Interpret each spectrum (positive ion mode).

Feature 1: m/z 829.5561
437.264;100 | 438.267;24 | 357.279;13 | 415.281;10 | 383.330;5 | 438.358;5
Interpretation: No annotation. RT 298 s.

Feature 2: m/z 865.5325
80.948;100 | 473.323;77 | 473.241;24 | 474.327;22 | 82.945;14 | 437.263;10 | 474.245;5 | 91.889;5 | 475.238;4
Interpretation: Unassigned. RT 298 s.

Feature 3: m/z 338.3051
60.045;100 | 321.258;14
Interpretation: Ion formula C21H40NO2+; adduct and structure open. RT 298 s.
Fragment ions: 60.045 C2H6NO+

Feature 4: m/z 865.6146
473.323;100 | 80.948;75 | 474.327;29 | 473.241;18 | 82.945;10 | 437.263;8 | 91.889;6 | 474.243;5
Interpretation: No annotation. RT 299 s.

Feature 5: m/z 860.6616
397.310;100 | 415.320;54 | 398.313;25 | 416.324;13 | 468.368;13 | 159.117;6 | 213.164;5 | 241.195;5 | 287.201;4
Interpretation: Unknown. RT 299 s.

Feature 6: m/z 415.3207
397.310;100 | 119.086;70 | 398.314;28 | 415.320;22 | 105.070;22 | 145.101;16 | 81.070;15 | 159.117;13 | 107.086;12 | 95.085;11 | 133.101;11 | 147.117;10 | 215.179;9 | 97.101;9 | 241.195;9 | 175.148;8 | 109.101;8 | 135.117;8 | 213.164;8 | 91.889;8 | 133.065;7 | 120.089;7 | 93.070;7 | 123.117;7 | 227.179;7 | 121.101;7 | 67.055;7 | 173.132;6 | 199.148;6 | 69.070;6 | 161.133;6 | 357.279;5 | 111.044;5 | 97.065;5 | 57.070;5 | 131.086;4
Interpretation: Ion formula C27H43O3+; adduct and structure open. RT 301 s.
Fragment ions: 57.070 C4H9+; 67.055 C5H7+; 69.070 C5H9+; 81.070 C6H9+; 93.070 C7H9+; 95.085 C7H11+; 97.065 C6H9O+; 97.101 C7H13+; 105.070 C8H9+; 107.086 C8H11+; 109.101 C8H13+; 111.044 C6H7O2+; 119.086 C9H11+; 121.101 C9H13+; 123.117 C9H15+; 131.086 C10H11+; 133.065 C9H9O+; 133.101 C10H13+; 135.117 C10H15+; 145.101 C11H13+; 147.117 C11H15+; 159.117 C12H15+; 161.133 C12H17+; 173.132 C13H17+; 175.148 C13H19+; 199.148 C15H19+; 213.164 C16H21+; 215.179 C16H23+; 227.179 C17H23+; 241.195 C18H25+; 357.279 C24H37O2+ (loss of C3H6O); 397.310 C27H41O2+ (loss of H2O); 415.320 C27H43O3+ precursor

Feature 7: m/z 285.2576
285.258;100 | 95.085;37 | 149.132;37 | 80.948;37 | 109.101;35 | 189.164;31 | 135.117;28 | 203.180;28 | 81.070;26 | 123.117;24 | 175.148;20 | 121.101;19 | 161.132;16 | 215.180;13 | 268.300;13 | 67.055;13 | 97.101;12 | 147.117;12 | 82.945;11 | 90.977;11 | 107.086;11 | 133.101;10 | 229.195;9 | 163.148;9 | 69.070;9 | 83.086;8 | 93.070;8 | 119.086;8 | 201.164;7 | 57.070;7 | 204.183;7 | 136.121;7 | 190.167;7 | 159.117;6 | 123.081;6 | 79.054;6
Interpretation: Ion formula C21H33+; adduct and structure open. Class: Steroids and steroid derivatives. RT 305 s.
Fragment ions: 57.070 C4H9+; 67.055 C5H7+; 69.070 C5H9+; 79.054 C6H7+; 81.070 C6H9+; 83.086 C6H11+; 93.070 C7H9+; 95.085 C7H11+; 97.101 C7H13+; 107.086 C8H11+; 109.101 C8H13+; 119.086 C9H11+; 121.101 C9H13+; 123.117 C9H15+; 133.101 C10H13+; 135.117 C10H15+; 147.117 C11H15+; 149.132 C11H17+; 159.117 C12H15+; 161.132 C12H17+; 163.148 C12H19+; 175.148 C13H19+; 189.164 C14H21+ (loss of C7H12); 201.164 C15H21+ (loss of C6H12); 203.180 C15H23+ (loss of C6H10); 215.180 C16H23+ (loss of C5H10); 229.195 C17H25+ (loss of C4H8); 285.258 C21H33+ precursor
Possible structures (probability): pregnanediol, CC(O)C1CCC2C3CCC4CC(O)CCC4(C)C3CCC12C as [M+H-2H2O]+: 0.45; 5alpha-pregnene-3beta-ol, C=CC1CCC2C3CCC4CC(O)CCC4(C)C3CCC12C as [M+H-H2O]+: 0.04; none of these: 0.51

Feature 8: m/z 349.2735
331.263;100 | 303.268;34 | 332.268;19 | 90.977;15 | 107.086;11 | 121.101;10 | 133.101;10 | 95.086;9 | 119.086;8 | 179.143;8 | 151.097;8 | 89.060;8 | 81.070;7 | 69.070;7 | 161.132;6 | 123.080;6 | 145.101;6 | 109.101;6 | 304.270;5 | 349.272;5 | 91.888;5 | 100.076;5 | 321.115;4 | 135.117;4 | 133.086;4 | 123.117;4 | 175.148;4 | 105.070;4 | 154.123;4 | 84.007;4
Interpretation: Ion formula C22H37O3+; adduct and structure open. RT 307 s.
Fragment ions: 69.070 C5H9+; 81.070 C6H9+; 95.086 C7H11+; 105.070 C8H9+; 107.086 C8H11+; 109.101 C8H13+; 119.086 C9H11+; 121.101 C9H13+; 123.080 C8H11O+; 123.117 C9H15+; 133.101 C10H13+; 135.117 C10H15+; 145.101 C11H13+; 161.132 C12H17+; 175.148 C13H19+; 179.143 C12H19O+; 303.268 C21H35O+ (loss of CH2O2); 331.263 C22H35O2+ (loss of H2O); 349.272 C22H37O3+ precursor

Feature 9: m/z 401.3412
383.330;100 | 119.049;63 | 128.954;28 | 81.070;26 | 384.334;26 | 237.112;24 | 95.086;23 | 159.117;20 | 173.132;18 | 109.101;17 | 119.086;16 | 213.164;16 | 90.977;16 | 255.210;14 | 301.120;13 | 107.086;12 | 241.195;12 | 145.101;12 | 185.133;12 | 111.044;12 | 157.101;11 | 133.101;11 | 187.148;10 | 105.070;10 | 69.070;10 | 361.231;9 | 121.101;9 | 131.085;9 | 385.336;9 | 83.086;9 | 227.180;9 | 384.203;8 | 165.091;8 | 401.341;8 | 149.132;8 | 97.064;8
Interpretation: Ion formula C27H45O2+; adduct and structure open. Class: Steroids and steroid derivatives. RT 308 s.
Fragment ions: 69.070 C5H9+; 81.070 C6H9+; 83.086 C6H11+; 95.086 C7H11+; 97.064 C6H9O+; 105.070 C8H9+; 107.086 C8H11+; 109.101 C8H13+; 111.044 C6H7O2+; 119.049 C8H7O+; 119.086 C9H11+; 121.101 C9H13+; 131.085 C10H11+; 133.101 C10H13+; 145.101 C11H13+; 149.132 C11H17+; 157.101 C12H13+; 159.117 C12H15+; 165.091 C10H13O2+; 173.132 C13H17+; 185.133 C14H17+; 187.148 C14H19+; 213.164 C16H21+; 227.180 C17H23+; 241.195 C18H25+; 255.210 C19H27+; 383.330 C27H43O+ (loss of H2O); 401.341 C27H45O2+ precursor

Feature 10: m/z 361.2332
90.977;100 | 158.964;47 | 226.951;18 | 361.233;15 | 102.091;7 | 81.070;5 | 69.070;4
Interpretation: No confident match or formula. RT 310 s.

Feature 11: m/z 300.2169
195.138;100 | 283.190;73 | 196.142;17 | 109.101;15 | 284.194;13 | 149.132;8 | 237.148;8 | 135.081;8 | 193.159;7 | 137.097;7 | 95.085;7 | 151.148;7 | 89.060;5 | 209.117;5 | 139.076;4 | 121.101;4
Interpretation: Ion formula C16H30NO4+; adduct and structure open. RT 312 s.
Fragment ions: 95.085 C7H11+; 109.101 C8H13+; 121.101 C9H13+; 135.081 C9H11O+; 137.097 C9H13O+; 139.076 C8H11O2+; 149.132 C11H17+; 151.148 C11H19+; 193.159 C13H21O+; 195.138 C12H19O2+; 237.148 C14H21O3+ (loss of C2H9NO); 283.190 C16H27O4+ (loss of NH3)

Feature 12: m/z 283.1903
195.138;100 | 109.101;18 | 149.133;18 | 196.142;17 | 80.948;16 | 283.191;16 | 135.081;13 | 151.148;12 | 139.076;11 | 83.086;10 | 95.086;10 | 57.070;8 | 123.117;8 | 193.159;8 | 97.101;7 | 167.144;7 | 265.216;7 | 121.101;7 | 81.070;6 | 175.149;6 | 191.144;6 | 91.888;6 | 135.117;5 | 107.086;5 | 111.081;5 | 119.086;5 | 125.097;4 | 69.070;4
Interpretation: Ion C16H27O4+, likely [M+H]+ of C16H26O4; structure open. RT 312 s.
Fragment ions: 57.070 C4H9+; 69.070 C5H9+; 81.070 C6H9+; 83.086 C6H11+; 95.086 C7H11+; 97.101 C7H13+; 107.086 C8H11+; 109.101 C8H13+; 111.081 C7H11O+; 119.086 C9H11+; 121.101 C9H13+; 123.117 C9H15+; 125.097 C8H13O+; 135.081 C9H11O+; 135.117 C10H15+; 139.076 C8H11O2+; 149.133 C11H17+; 151.148 C11H19+; 167.144 C11H19O+; 175.149 C13H19+; 191.144 C13H19O+ (loss of C3H8O3); 193.159 C13H21O+ (loss of C3H6O3); 195.138 C12H19O2+ (loss of C4H8O2); 283.191 C16H27O4+ precursor

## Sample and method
Organism or sample type: Homo sapiens
Instrument: Q Exactive
This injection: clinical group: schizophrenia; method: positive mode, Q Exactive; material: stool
Study: Schizophrenia and aging study
